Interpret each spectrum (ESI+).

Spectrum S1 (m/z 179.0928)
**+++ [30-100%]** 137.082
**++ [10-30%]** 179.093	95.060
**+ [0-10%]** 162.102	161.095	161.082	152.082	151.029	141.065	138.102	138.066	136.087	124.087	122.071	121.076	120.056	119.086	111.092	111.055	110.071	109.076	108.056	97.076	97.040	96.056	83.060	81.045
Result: Main product ions: 137.082 C6H9N4+, 95.060 C5H7N2+. Ion formula C8H11N4O+; adduct and structure open. Retention 6.9 min.

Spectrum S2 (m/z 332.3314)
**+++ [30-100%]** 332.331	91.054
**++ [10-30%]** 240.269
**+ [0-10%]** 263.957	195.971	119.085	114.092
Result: Benzyl-dimethyl-tetradecylammonium, CCCCCCCCCCCCCC[N+](C)(C)Cc1ccccc1 or a close isomer (C23H42N, [M]+). Likely class: Benzene and substituted derivatives. Retention 7.4 min.
Ranked candidates for C23H42N [M]+: Benzyl-dimethyl-tetradecylammonium, CCCCCCCCCCCCCC[N+](C)(C)Cc1ccccc1, p=0.99 | other, p=0.01

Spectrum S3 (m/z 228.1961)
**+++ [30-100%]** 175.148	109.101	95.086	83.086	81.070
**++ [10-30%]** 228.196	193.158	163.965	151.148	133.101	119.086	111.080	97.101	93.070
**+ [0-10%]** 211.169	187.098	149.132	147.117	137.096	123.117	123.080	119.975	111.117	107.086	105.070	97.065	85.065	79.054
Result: Ion formula C13H26NO2+; adduct and structure open. Likely class: Fatty Acyls. Retention 7.3 min.

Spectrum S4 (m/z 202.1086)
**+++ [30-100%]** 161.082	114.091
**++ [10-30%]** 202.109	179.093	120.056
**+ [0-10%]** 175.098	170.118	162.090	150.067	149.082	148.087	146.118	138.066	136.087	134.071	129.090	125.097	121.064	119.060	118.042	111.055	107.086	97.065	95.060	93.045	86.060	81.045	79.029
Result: Ion formula C10H12N5+; adduct and structure open. Retention 6.8 min.

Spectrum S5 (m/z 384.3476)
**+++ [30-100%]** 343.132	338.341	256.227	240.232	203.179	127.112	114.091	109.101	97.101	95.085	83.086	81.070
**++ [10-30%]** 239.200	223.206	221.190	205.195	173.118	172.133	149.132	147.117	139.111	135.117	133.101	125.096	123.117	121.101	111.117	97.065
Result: Assigned ions: 256.227 C15H30NO2+, 240.232 C15H30NO+, 127.112 C8H15O+, 109.101 C8H13+. C23H46NO3+; most likely C23H45NO3 as [M+H]+. No structure assigned. Retention 6.8 min.

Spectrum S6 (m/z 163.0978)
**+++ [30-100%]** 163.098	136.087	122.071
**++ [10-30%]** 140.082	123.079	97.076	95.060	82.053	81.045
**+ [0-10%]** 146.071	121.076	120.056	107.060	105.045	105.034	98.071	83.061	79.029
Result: Peaks explained: 136.087 C7H10N3+, 122.071 C6H8N3+, 81.045 C4H5N2+. Ion formula C8H11N4+; adduct and structure open. Retention 7.6 min.

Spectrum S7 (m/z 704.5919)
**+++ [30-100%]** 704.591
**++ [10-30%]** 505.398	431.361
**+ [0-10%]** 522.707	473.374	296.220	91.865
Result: No annotation. Retention 7.1 min.

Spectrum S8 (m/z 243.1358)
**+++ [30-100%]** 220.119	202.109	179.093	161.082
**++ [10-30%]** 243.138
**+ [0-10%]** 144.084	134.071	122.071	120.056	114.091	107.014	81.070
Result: Ion formula C12H15N6+; adduct and structure open. Another ion of the same compound would help confirm this. Retention 7.6 min.

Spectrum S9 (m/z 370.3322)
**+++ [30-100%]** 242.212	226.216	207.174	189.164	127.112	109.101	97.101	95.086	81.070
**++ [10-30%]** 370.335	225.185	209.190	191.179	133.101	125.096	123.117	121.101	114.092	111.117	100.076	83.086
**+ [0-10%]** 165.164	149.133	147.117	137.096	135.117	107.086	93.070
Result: Ion formula C22H44NO3+; adduct and structure open. Retention 6.6 min.

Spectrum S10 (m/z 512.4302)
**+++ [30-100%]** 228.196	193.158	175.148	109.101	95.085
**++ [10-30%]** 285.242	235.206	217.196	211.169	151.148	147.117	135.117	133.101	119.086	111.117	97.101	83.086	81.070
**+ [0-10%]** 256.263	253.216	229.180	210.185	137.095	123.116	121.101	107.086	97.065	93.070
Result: Assigned ions: 228.196 C13H26NO2+, 193.158 C13H21O+, 175.148 C13H19+, 109.101 C8H13+, 95.085 C7H11+, 81.070 C6H9+. Tentative composition C30H58NO5+. Retention 7.3 min.

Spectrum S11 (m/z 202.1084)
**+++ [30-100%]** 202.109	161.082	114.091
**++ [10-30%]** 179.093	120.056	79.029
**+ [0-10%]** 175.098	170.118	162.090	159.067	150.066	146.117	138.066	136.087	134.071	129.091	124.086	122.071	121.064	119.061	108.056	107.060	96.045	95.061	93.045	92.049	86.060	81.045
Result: Ion formula C10H12N5+; adduct and structure open. Co-elutes with S8, which gives this ion as a fragment: possibly formed in the source. Retention 7.6 min.

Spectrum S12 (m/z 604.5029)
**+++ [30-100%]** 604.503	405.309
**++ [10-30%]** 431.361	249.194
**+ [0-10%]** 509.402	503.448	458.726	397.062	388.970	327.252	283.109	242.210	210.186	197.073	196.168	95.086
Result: Unknown. Retention 7.0 min.

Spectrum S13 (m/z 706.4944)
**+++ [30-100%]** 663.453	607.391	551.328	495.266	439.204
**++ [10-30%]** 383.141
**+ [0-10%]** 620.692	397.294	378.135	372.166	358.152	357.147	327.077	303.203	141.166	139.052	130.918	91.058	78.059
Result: No annotation. Retention 7.2 min.

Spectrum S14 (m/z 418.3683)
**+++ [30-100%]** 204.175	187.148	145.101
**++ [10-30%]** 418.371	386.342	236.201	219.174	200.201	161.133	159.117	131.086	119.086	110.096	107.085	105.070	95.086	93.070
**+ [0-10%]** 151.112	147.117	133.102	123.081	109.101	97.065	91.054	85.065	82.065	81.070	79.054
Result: Tentative composition C27H48NO2+. Retention 7.1 min.

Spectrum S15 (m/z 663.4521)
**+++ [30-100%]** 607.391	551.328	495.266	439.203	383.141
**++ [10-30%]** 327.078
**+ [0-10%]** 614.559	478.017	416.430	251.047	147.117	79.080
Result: [M+H]+ of Tris(2,4-di-tert-butylphenyl)phosphate (C42H63O4P); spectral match. CC(C)(C)c1ccc(OP(=O)(Oc2ccc(C(C)(C)C)cc2C(C)(C)C)Oc2ccc(C(C)(C)C)cc2C(C)(C)C)c(C(C)(C)C)c1 Possibly an in-source product of S13. Retention 7.2 min.

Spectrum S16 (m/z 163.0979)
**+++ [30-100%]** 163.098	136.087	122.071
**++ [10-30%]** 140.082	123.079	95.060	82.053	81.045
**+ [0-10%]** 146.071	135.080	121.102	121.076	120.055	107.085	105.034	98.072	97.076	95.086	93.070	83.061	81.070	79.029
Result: Ion formula C8H11N4+; adduct and structure open. Retention 6.7 min.

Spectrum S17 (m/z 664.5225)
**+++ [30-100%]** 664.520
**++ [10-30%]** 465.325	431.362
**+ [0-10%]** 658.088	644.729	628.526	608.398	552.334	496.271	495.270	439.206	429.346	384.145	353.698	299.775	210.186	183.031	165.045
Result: Not annotated. Retention 7.1 min.

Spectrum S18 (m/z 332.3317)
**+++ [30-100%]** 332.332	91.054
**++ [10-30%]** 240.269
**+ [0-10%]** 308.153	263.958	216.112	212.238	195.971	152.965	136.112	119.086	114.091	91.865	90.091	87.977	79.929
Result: Benzyl-dimethyl-tetradecylammonium, CCCCCCCCCCCCCC[N+](C)(C)Cc1ccccc1 or a close isomer (C23H42N, [M]+). Retention 6.8 min.
Ranked candidates for C23H42N [M]+: Benzyl-dimethyl-tetradecylammonium, CCCCCCCCCCCCCC[N+](C)(C)Cc1ccccc1, p=0.98 | other, p=0.02

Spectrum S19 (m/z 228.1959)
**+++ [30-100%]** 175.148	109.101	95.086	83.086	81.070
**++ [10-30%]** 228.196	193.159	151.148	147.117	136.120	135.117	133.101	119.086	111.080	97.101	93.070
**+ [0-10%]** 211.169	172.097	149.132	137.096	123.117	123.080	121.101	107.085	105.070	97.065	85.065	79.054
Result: Ion formula C13H26NO2+; adduct and structure open. Retention 6.7 min.

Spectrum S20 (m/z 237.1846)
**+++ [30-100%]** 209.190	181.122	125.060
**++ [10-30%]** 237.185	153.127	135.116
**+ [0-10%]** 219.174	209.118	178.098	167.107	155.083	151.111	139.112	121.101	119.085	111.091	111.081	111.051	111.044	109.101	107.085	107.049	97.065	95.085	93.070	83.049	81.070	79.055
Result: Fragments: 181.122 C11H17O2+, 125.060 C7H9O2+. Ion formula C15H25O2+; adduct and structure open. Retention 6.8 min.

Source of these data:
Source given for the study: environmental samples
MS platform: Q Exactive
Study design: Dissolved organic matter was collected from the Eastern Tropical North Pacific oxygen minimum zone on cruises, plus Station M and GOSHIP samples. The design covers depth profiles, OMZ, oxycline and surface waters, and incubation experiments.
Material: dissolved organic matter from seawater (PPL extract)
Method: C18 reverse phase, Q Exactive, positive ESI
Extract: solid phase extraction (PPL), methanol
Data set: Lab ETNP 2017 and 2018
Accession: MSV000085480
